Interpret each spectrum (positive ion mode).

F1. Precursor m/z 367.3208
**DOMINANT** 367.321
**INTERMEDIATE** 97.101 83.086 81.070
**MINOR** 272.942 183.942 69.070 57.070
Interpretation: Ion formula C23H43O3+; adduct and structure open. Estimated probability 0.93.
Possible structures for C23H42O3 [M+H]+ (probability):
  Elevafuranone, CCCCCCCCCCCCCCCCC1(C)OC(CCO)=CC1=O (0.11)
  not listed (0.89)
Peaks:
  m/z 367.321 C23H43O3+ (precursor)
  m/z 97.101 C7H13+
  m/z 83.086 C6H11+
  m/z 81.070 C6H9+
  m/z 69.070 C5H9+
  m/z 57.070 C4H9+

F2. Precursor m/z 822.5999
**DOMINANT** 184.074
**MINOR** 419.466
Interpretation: Ion formula C47H85NO8P+; adduct and structure open. Likely class: Glycerophospholipids. Estimated probability 0.93.
Peaks:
  m/z 184.074 C5H15NO4P+

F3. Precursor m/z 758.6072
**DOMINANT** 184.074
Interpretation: Ion C43H85NO7P+, likely [M+H]+ of C43H84NO7P; structure open. Likely class: Glycerophospholipids. Estimated probability 0.97.
Peaks:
  m/z 184.074 C5H15NO4P+

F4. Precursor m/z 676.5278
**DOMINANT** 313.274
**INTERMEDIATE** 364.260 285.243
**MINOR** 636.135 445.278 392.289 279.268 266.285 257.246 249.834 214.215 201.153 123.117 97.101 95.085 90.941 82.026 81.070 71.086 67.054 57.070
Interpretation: Ion formula C37H75NO7P+; adduct and structure open. Likely class: Glycerophospholipids. Estimated probability 0.99.
Peaks:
  m/z 364.260 C22H36O4+•
  m/z 313.274 C19H37O3+
  m/z 285.243 C17H33O3+
  m/z 57.070 C4H9+

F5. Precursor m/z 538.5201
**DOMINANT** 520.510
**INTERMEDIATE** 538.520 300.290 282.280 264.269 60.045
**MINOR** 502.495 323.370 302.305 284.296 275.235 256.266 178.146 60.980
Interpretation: Ion C34H68NO3+, likely [M+H]+ of C34H67NO3; structure open. Likely class: Sphingolipids. Estimated probability 1.00.
Peaks:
  m/z 538.520 C34H68NO3+ (precursor)
  m/z 520.510 C34H66NO2+
  m/z 302.305 C18H40NO2+
  m/z 300.290 C18H38NO2+
  m/z 284.296 C18H38NO+
  m/z 282.280 C18H36NO+
  m/z 264.269 C18H34N+
  m/z 60.045 C2H6NO+

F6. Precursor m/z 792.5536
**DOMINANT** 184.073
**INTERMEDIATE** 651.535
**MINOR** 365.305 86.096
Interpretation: Ion formula C45H79NO8P+; adduct and structure open. Likely class: Glycerophospholipids. Estimated probability 0.99.
Peaks:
  m/z 651.535 C43H71O4+
  m/z 365.305 C23H41O3+
  m/z 184.073 C5H15NO4P+

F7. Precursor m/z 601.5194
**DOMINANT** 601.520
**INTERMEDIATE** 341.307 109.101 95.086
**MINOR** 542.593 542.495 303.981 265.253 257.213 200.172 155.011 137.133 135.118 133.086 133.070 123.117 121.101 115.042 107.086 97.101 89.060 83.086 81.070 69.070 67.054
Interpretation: Ion formula C37H70NaO4+; adduct and structure open. Another ion of the same compound would help confirm this. Estimated probability 0.92.
Peaks:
  m/z 601.520 C37H70NaO4+ (precursor)
  m/z 341.307 C21H41O3+
  m/z 265.253 C18H33O+
  m/z 137.133 C10H17+
  m/z 135.118 C10H15+
  m/z 123.117 C9H15+
  m/z 121.101 C9H13+
  m/z 109.101 C8H13+
  m/z 107.086 C8H11+
  m/z 97.101 C7H13+
  m/z 95.086 C7H11+
  m/z 83.086 C6H11+
  m/z 81.070 C6H9+
  m/z 69.070 C5H9+
  m/z 67.054 C5H7+

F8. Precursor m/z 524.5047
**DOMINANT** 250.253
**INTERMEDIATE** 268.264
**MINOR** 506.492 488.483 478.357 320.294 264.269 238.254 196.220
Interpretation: Ion C33H66NO3+, likely [M+H]+ of C33H65NO3; structure open. Likely class: Sphingolipids. Estimated probability 0.99.
Peaks:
  m/z 506.492 C33H64NO2+
  m/z 268.264 C17H34NO+
  m/z 264.269 C18H34N+
  m/z 250.253 C17H32N+

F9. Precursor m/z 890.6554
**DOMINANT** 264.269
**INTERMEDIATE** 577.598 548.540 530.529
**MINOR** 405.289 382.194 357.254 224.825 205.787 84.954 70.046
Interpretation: Ion C48H92NO13+, likely [M+H]+ of C48H91NO13; structure open. Likely class: Sphingolipids. Estimated probability 0.93.
Peaks:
  m/z 548.540 C36H70NO2+
  m/z 530.529 C36H68NO+
  m/z 264.269 C18H34N+

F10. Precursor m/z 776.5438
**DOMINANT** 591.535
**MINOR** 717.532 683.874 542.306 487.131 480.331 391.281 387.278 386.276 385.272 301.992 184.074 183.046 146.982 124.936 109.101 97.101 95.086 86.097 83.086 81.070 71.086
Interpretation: Ion formula C41H79NO10P+; adduct and structure open. Likely class: Glycerophospholipids. Estimated probability 0.99.
Peaks:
  m/z 591.535 C38H71O4+
  m/z 184.074 C5H15NO4P+
  m/z 95.086 C7H11+

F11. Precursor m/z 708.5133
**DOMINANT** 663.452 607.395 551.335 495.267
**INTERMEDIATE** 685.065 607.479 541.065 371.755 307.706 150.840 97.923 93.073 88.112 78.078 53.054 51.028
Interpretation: Unknown.

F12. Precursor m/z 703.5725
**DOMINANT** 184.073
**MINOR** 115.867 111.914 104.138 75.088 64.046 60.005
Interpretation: Lipid: SM 34:1;O2 (C39H79N2O6P, [M+H]+).
Peaks:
  m/z 184.073 C5H15NO4P+

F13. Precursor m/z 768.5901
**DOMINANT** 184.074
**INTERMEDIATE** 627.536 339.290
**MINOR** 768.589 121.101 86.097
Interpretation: [M+H]+ of PC O-36:4, C44H82NO7P (rule-based lipid annotation).
Peaks:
  m/z 768.589 C44H83NO7P+ (precursor)
  m/z 627.536 C41H71O4+
  m/z 339.290 C21H39O3+
  m/z 184.074 C5H15NO4P+

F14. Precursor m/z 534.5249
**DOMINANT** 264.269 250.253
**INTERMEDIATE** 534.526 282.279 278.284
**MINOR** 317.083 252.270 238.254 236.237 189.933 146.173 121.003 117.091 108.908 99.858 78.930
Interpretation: Cer 35:1;O2, C35H69NO3, [M+H-H2O]+; ceramide by its class-specific fragments.
Peaks:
  m/z 534.526 C35H68NO2+ (precursor)
  m/z 282.279 C18H36NO+
  m/z 278.284 C19H36N+
  m/z 264.269 C18H34N+
  m/z 252.270 C17H34N+
  m/z 250.253 C17H32N+

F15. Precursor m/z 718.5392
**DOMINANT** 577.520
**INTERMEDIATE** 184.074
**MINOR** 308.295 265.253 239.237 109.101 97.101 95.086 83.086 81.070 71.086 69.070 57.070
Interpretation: Ion formula C39H77NO8P+; adduct and structure open. Likely class: Glycerophospholipids. Estimated probability 1.00.
Peaks:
  m/z 577.520 C37H69O4+
  m/z 265.253 C18H33O+
  m/z 184.074 C5H15NO4P+
  m/z 95.086 C7H11+

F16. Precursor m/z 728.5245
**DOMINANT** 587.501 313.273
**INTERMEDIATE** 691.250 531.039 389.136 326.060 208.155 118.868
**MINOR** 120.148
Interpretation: Lipid: PE 35:3 (C40H74NO8P, [M+H]+). Sum composition; the individual chains are not resolved.
Peaks:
  m/z 389.136 C17H26O8P+
  m/z 313.273 C19H37O3+
  m/z 208.155 C9H22NO4+

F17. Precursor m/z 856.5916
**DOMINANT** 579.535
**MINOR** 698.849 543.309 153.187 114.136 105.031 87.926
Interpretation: Level 3: PI 34:0 | C43H83O13P | [M+NH4]+.
Peaks:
  m/z 579.535 C37H71O4+

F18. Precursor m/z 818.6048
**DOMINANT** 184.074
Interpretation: Level 3: PC O-40:7 | C48H84NO7P | [M+H]+.
Peaks:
  m/z 184.074 C5H15NO4P+

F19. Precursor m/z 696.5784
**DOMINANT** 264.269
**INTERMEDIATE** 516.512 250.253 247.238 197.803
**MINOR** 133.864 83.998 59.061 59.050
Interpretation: Ion formula C41H78NO7+; adduct and structure open. Likely class: Sphingolipids. Estimated probability 0.98.
Peaks:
  m/z 264.269 C18H34N+
  m/z 250.253 C17H32N+
  m/z 59.050 C3H7O+

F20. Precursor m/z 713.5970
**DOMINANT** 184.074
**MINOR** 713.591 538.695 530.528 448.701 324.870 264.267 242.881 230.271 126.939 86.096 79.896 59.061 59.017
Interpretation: Ion formula C41H82N2O5P+; adduct and structure open. Estimated probability 0.94.
Peaks:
  m/z 713.591 C41H82N2O5P+ (precursor)
  m/z 530.528 C36H68NO+
  m/z 184.074 C5H15NO4P+

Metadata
Organism or sample type: Homo sapiens
Instrument: Thermo Q Exactive Orbitrap
Preparation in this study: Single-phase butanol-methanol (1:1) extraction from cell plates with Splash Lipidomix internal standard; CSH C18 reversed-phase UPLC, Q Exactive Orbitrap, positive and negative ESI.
Material: LNCaP AI cells
Extract: butanol-methanol (1:1)
Strain: LNCaP AI
Method: positive polarity, reversed-phase C18
Sample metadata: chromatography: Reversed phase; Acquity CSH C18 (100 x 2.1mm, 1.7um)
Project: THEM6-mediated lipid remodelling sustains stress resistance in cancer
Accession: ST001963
